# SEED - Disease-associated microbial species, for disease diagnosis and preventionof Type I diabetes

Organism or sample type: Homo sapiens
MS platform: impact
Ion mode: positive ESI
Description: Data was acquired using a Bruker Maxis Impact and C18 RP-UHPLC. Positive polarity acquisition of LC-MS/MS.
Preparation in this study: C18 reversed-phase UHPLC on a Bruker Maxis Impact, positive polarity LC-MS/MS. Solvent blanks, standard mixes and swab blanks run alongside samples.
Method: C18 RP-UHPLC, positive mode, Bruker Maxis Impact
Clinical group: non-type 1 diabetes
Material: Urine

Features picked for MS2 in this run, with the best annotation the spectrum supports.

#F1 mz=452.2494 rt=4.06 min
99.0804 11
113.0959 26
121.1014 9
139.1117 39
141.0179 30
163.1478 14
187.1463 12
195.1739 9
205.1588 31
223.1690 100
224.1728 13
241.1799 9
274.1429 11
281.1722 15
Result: Likely formula C20H34O10 ([M+NH4]+, ion C20H38NO10+). Estimated probability 0.95.
Assigned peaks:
241.1799 C14H25O3+
223.1690 C14H23O2+
205.1588 C14H21O+
195.1739 C13H23O+
187.1463 C14H19+
163.1478 C12H19+
141.0179 C6H5O4+
139.1117 C9H15O+
121.1014 C9H13+
113.0959 C7H13O+
99.0804 C6H11O+

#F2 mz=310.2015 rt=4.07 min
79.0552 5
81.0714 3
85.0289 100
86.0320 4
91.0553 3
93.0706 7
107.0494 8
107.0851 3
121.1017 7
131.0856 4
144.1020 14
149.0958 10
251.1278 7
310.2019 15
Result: Fragments are those of a acylcarnitine. Mass fits CAR 10:3, C17H27NO4, as [M+H]+.
Assigned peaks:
310.2019 C17H28NO4+ precursor
251.1278 C14H19O4+ loss of C3H9N
149.0958 C10H13O+
144.1020 C7H14NO2+
121.1017 C9H13+
107.0494 C7H7O+
93.0706 C7H9+
85.0289 C4H5O2+
79.0552 C6H7+

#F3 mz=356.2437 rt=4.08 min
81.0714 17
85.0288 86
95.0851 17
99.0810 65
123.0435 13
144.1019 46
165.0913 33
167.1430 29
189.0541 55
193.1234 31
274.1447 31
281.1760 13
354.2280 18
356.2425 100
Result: CAR 12:2;O, C19H33NO5, [M+H]+; acylcarnitine by its class-specific fragments.
Assigned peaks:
356.2425 C19H34NO5+ precursor
281.1760 C16H25O4+ loss of C3H9NO
193.1234 C12H17O2+
189.0541 C11H9O3+
167.1430 C11H19O+
165.0913 C10H13O2+
144.1019 C7H14NO2+
123.0435 C7H7O2+
99.0810 C6H11O+
95.0851 C7H11+
85.0288 C4H5O2+
81.0714 C6H9+

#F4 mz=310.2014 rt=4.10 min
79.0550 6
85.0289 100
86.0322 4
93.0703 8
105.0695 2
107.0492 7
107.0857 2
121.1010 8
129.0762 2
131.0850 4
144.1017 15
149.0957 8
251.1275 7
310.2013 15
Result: CAR 10:3, C17H27NO4, [M+H]+; acylcarnitine by its class-specific fragments.
Assigned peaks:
310.2013 C17H28NO4+ precursor
251.1275 C14H19O4+ loss of C3H9N
149.0957 C10H13O+
144.1017 C7H14NO2+
131.0850 C10H11+
121.1010 C9H13+
107.0492 C7H7O+
93.0703 C7H9+
85.0289 C4H5O2+
79.0550 C6H7+

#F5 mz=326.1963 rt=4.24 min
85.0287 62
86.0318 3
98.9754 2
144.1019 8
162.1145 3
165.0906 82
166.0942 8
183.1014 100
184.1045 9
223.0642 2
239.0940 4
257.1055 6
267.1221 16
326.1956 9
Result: Level 3: CAR 10:3;O | C17H27NO5 | [M+H]+. The places of the oxygens and of any double bond are not determined.
Assigned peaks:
326.1956 C17H28NO5+ precursor
267.1221 C14H19O5+ loss of C3H9N
183.1014 C10H15O3+
165.0906 C10H13O2+
144.1019 C7H14NO2+
85.0287 C4H5O2+

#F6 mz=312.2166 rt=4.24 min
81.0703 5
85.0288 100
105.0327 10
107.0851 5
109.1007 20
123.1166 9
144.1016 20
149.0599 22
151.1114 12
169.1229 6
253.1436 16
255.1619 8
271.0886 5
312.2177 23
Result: Level 3: CAR 10:2 | C17H29NO4 | [M+H]+.
Assigned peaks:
312.2177 C17H30NO4+ precursor
253.1436 C14H21O4+ loss of C3H9N
169.1229 C10H17O2+
151.1114 C10H15O+
149.0599 C9H9O2+
144.1016 C7H14NO2+
123.1166 C9H15+
109.1007 C8H13+
107.0851 C8H11+
105.0327 C7H5O+
85.0288 C4H5O2+
81.0703 C6H9+

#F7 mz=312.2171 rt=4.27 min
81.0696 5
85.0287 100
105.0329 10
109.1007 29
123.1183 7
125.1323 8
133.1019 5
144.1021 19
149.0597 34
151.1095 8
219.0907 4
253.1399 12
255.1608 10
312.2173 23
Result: CAR 10:2, C17H29NO4, [M+H]+; acylcarnitine by its class-specific fragments. The chain is known only by its carbons and double bonds.
Assigned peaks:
312.2173 C17H30NO4+ precursor
255.1608 C14H23O4+ loss of C3H7N
149.0597 C9H9O2+
144.1021 C7H14NO2+
133.1019 C10H13+
125.1323 C9H17+
123.1183 C9H15+
109.1007 C8H13+
105.0329 C7H5O+
85.0287 C4H5O2+
81.0696 C6H9+

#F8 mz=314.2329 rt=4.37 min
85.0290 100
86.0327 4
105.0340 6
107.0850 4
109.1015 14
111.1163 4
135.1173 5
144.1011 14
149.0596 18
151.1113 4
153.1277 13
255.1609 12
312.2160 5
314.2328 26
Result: Level 3: CAR 10:1 | C17H31NO4 | [M+H]+.
Assigned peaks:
314.2328 C17H32NO4+ precursor
255.1609 C14H23O4+ loss of C3H9N
153.1277 C10H17O+
149.0596 C9H9O2+
144.1011 C7H14NO2+
135.1173 C10H15+
111.1163 C8H15+
109.1015 C8H13+
107.0850 C8H11+
105.0340 C7H5O+
85.0290 C4H5O2+

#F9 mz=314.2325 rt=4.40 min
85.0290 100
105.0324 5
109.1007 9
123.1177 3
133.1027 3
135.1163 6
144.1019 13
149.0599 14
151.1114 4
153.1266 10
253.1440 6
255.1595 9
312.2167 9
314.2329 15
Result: acylcarnitine; CAR 10:1; C17H31NO4; [M+H]+. Double-bond position and branching are not determined.
Assigned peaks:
314.2329 C17H32NO4+ precursor
255.1595 C14H23O4+ loss of C3H9N
153.1266 C10H17O+
149.0599 C9H9O2+
144.1019 C7H14NO2+
135.1163 C10H15+
109.1007 C8H13+
105.0324 C7H5O+
85.0290 C4H5O2+

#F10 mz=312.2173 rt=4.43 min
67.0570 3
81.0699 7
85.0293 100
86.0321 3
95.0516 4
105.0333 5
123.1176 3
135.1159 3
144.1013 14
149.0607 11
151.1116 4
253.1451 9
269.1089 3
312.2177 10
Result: Lipid: CAR 10:2 (C17H29NO4, [M+H]+).
Assigned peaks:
312.2177 C17H30NO4+ precursor
253.1451 C14H21O4+ loss of C3H9N
149.0607 C9H9O2+
144.1013 C7H14NO2+
105.0333 C7H5O+
85.0293 C4H5O2+
81.0699 C6H9+

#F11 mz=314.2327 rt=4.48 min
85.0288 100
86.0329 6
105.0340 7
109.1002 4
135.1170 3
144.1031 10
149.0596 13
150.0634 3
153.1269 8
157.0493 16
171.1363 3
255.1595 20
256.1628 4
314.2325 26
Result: Lipid: CAR 10:1 (C17H31NO4, [M+H]+). The chain is known only by its carbons and double bonds.
Assigned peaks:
314.2325 C17H32NO4+ precursor
255.1595 C14H23O4+ loss of C3H9N
157.0493 C7H9O4+
153.1269 C10H17O+
149.0596 C9H9O2+
144.1031 C7H14NO2+
105.0340 C7H5O+
85.0288 C4H5O2+

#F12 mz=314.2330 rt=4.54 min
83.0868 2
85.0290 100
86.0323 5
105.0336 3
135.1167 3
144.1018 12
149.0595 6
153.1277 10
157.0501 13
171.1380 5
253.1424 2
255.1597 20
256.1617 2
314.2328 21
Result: [M+H]+ of CAR 10:1, C17H31NO4 (rule-based lipid annotation).
Assigned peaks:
314.2328 C17H32NO4+ precursor
255.1597 C14H23O4+ loss of C3H9N
171.1380 C10H19O2+
157.0501 C7H9O4+
153.1277 C10H17O+
149.0595 C9H9O2+
144.1018 C7H14NO2+
85.0290 C4H5O2+

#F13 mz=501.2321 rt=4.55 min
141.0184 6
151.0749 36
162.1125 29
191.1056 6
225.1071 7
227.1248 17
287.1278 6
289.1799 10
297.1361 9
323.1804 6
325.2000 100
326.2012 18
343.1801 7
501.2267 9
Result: Not annotated.

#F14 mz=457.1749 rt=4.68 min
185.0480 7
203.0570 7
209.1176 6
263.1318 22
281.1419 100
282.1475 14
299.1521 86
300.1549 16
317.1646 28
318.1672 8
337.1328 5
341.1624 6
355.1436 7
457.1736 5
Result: Not annotated.

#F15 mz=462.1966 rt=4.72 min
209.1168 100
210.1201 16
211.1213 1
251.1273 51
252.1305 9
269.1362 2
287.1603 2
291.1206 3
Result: Likely formula C20H28O11 ([M+NH4]+, ion C20H32NO11+). Estimated probability 0.99.
Assigned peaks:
251.1273 C14H19O4+
209.1168 C12H17O3+

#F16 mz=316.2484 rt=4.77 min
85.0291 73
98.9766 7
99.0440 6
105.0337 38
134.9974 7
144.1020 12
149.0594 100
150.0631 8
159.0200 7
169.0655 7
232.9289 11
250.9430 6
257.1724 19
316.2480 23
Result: Lipid: CAR 10:0 (C17H33NO4, [M+H]+).
Assigned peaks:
316.2480 C17H34NO4+ precursor
257.1724 C14H25O4+ loss of C3H9N
149.0594 C9H9O2+
144.1020 C7H14NO2+
105.0337 C7H5O+
99.0440 C5H7O2+
85.0291 C4H5O2+

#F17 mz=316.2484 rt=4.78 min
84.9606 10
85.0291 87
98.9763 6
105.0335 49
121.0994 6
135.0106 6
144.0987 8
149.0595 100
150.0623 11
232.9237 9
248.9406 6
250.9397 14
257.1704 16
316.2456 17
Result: Composition C17H34NO4+; not identified further. Likely class: Fatty Acyls. Estimated probability 1.00.
Assigned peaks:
316.2456 C17H34NO4+ precursor
149.0595 C9H9O2+
121.0994 C9H13+
105.0335 C7H5O+
85.0291 C4H5O2+

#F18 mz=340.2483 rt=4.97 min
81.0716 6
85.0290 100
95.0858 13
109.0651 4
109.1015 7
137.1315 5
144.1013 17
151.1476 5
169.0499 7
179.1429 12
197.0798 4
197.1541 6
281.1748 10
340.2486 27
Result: Lipid: CAR 12:2 (C19H33NO4, [M+H]+). The chain is known only by its carbons and double bonds.
Assigned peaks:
340.2486 C19H34NO4+ precursor
281.1748 C16H25O4+ loss of C3H9N
197.1541 C12H21O2+
179.1429 C12H19O+
169.0499 C8H9O4+
151.1476 C11H19+
144.1013 C7H14NO2+
137.1315 C10H17+
109.1015 C8H13+
95.0858 C7H11+
85.0290 C4H5O2+
81.0716 C6H9+

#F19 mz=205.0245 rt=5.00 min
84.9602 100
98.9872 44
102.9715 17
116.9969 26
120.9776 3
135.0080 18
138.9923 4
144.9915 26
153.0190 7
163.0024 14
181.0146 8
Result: Unknown.

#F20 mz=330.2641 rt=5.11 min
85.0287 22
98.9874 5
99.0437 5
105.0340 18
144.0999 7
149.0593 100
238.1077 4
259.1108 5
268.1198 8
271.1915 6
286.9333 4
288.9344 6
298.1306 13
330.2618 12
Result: Composition C18H36NO4+; not identified further. Estimated probability 0.98.
Assigned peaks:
330.2618 C18H36NO4+ precursor
271.1915 C15H27O4+ loss of C3H9N
149.0593 C9H9O2+
144.0999 C7H14NO2+
105.0340 C7H5O+
99.0437 C5H7O2+
85.0287 C4H5O2+
